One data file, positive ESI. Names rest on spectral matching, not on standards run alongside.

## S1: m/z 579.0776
m/z 153.973 (9) m/z 166.011 (27)
m/z 171.986 (40)[C3HF3NO4+] m/z 184.023 (100)
m/z 185.026 (11) m/z 189.997 (9)[C6H3ClF2N3+]
m/z 337.022 (19) m/z 355.033 (48)
m/z 356.036 (8) m/z 579.076 (4)[C22H15ClF3N8O6+ precursor]
-> Best formula C22H14ClF3N8O6 as [M+H]+; not identified further. Observed at 1.5 min.

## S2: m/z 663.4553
m/z 383.132 (10) m/z 411.252 (4)
m/z 439.198 (29) m/z 440.206 (9)
m/z 495.264 (100)[C30H40O4P+] m/z 496.264 (33)
m/z 497.268 (8) m/z 551.326 (72)
m/z 552.331 (27) m/z 553.340 (7)
m/z 607.390 (39)[C38H56O4P+ (C4H8 lost)] m/z 608.394 (19)
m/z 609.399 (5) m/z 661.499 (5)
-> C42H63O4P, seen as [M+H]+. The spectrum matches Tris(2,4-di-tert-butylphenyl)phosphate, CC(C)(C)c1ccc(OP(=O)(Oc2ccc(C(C)(C)C)cc2C(C)(C)C)Oc2ccc(C(C)(C)C)cc2C(C)(C)C)c(C(C)(C)C)c1 (MSI level 2). Observed at 7.9 min.

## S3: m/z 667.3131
m/z 422.243 (9)[C25H32N3O3+] m/z 465.223 (15)
m/z 466.228 (7) m/z 503.239 (30)
m/z 504.243 (9) m/z 521.287 (13)[C30H39N3O5+•]
m/z 522.290 (14)[C37H36N3+] m/z 549.285 (48)
m/z 550.288 (21) m/z 551.282 (10)[C37H35N4O+]
m/z 565.279 (9)[C31H39N3O7+•] m/z 566.289 (74)
m/z 567.289 (29) m/z 568.298 (12)
m/z 575.260 (17) m/z 576.271 (14)[C32H38N3O7+ (C6H5N lost)]
m/z 577.278 (7) m/z 580.300 (15)
m/z 581.304 (9) m/z 593.279 (34)[C37H39NO6+•]
m/z 594.287 (23)[C37H40NO6+ (CH3N3O lost)] m/z 595.276 (7)
m/z 621.318 (6) m/z 623.329 (14)
m/z 624.332 (6) m/z 649.303 (56)[C38H41N4O6+ (H2O lost)]
m/z 650.307 (29) m/z 667.314 (100)[C38H43N4O7+ precursor]
-> C38H43N4O7+; most likely C38H42N4O7 as [M+H]+. No structure assigned. Likely class: Tetrapyrroles and derivatives. Observed at 5.6 min.
Structure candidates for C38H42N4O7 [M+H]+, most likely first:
0.44 C=Cc1c(C)c2cc3nc(c4c5nc(cc6[nH]c(cc1[nH]2)c(C)c6CC)C(C)=C5C(=O)OC4(O)C(=O)OCC)C(CCC(=O)OCC)C3C
0.06 COC(=O)CCC1=C(C)C2=NC1=CC1=NC(=Cc3[nH]c(c(=C(C)O)c3C)=CC3=NC(=C2)C(CCC(=O)OC)=C3C)C(C)=C1CCC(=O)OC
0.04 CCOC(=O)CC(O)=c1c(C)c2[nH]c1=CC1=NC(=CC3=NC(=CC4=NC(=C2)C(C)=C4CCC(=O)OC)C(CCC(=O)OC)=C3C)C(C)=C1C
0.46 something else

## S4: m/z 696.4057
m/z 136.050 (10)[C6H6N3O+] m/z 206.097 (10)
m/z 210.131 (27) m/z 220.151 (34)
m/z 232.115 (22) m/z 264.144 (26)[C15H18F2N2+•]
m/z 278.123 (9) m/z 333.243 (14)
m/z 363.216 (19)[C14H28FN6O4+] m/z 377.235 (19)
m/z 391.214 (15) m/z 401.274 (8)
m/z 447.279 (59)[C21H37F2N4O4+] m/z 448.234 (9)
m/z 448.283 (12) m/z 504.304 (16)
m/z 514.359 (32) m/z 515.360 (11)
m/z 519.342 (23) m/z 520.259 (9)
m/z 520.345 (8) m/z 560.366 (96)
m/z 561.368 (41) m/z 562.377 (8)
m/z 576.332 (13)[C33H43FN5O3+] m/z 590.339 (10)
m/z 678.396 (17)[C37H50F2N7O3+ (H2O lost)] m/z 696.407 (100)[C37H52F2N7O4+ precursor]
-> Level 4: C37H51F2N7O4 | [M+H]+. Observed at 2.7 min.

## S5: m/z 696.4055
m/z 210.132 (23) m/z 220.151 (27)
m/z 221.151 (8) m/z 232.115 (19)
m/z 264.142 (22)[C7H18N7O4+] m/z 278.123 (10)
m/z 333.243 (8) m/z 349.203 (8)
m/z 363.216 (9)[C14H28FN6O4+] m/z 377.233 (17)[C23H29N4O+]
m/z 391.216 (13)[C17H29F2N4O4+] m/z 401.271 (9)
m/z 447.279 (41)[C21H37F2N4O4+] m/z 448.279 (8)
m/z 504.303 (21) m/z 505.306 (10)
m/z 514.362 (23) m/z 519.341 (17)[C30H45F2N2O3+]
m/z 533.357 (12) m/z 560.364 (99)
m/z 561.369 (24) m/z 576.322 (14)[C34H43FN3O4+]
m/z 576.358 (14)[C35H47FN3O3+] m/z 577.362 (8)
m/z 590.341 (8) m/z 678.396 (15)[C37H50F2N7O3+ (H2O lost)]
m/z 679.404 (8) m/z 696.404 (100)[C37H52F2N7O4+ precursor]
-> Formula C37H51F2N7O4 ([M+H]+), rings plus double bonds: 15. No structure assigned. Observed at 2.7 min.

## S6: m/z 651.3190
m/z 156.114 (11) m/z 210.133 (13)
m/z 452.218 (15)[C25H30N3O5+] m/z 460.219 (15)[C36H28+•]
m/z 477.223 (23)[C36H29O+] m/z 503.243 (13)
m/z 515.242 (13) m/z 516.244 (15)[C37H30N3+]
m/z 521.214 (17) m/z 531.240 (71)
m/z 532.240 (35)[C37H30N3O+] m/z 535.231 (17)
m/z 536.240 (34)[C32H32N4O4+•] m/z 549.248 (41)[C33H33N4O4+]
m/z 550.251 (39) m/z 559.231 (41)
m/z 560.230 (26)[C35H32N2O5+•] m/z 564.271 (23)
m/z 565.280 (11)[C34H37N4O4+ (C4H6O2 lost)] m/z 577.286 (14)
m/z 605.273 (69) m/z 606.278 (33)
m/z 607.292 (16)[C36H39N4O5+ (C2H4O lost)] m/z 609.309 (42)
m/z 635.288 (11)[C37H39N4O6+ (CH4 lost)] m/z 636.293 (36)[C37H40N4O6+•]
m/z 648.406 (12) m/z 651.317 (100)[C38H43N4O6+ precursor]
-> C38H43N4O6+; most likely C38H42N4O6 as [M+H]+. No structure assigned. Observed at 5.3 min.

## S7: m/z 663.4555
m/z 383.135 (10) m/z 439.201 (31)
m/z 440.202 (9) m/z 495.263 (100)
m/z 496.266 (36) m/z 497.272 (5)
m/z 551.328 (68)[C34H48O4P+] m/z 552.330 (29)
m/z 553.333 (10) m/z 607.391 (29)[C38H56O4P+ (C4H8 lost)]
m/z 608.397 (13) m/z 663.450 (14)[C42H64O4P+ precursor]
-> [M+H]+ of Tris(2,4-di-tert-butylphenyl)phosphate (C42H63O4P); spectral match. CC(C)(C)c1ccc(OP(=O)(Oc2ccc(C(C)(C)C)cc2C(C)(C)C)Oc2ccc(C(C)(C)C)cc2C(C)(C)C)c(C(C)(C)C)c1. Class: Organic acids and derivatives / Organic phosphoric acids and derivatives. Observed at 8.0 min.

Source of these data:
Organism or sample type: Moorena bouillonii
Instrument: impact HD
Shrimp association: shrimp
Latitude and longitude as deposited: 5.88 N, 162.10 W
Extract: dichloromethane-methanol (2:1)
Setting: Palmyra Atoll
Material: cyanobacterial biomass
Study: Moorena bouillonii extracts
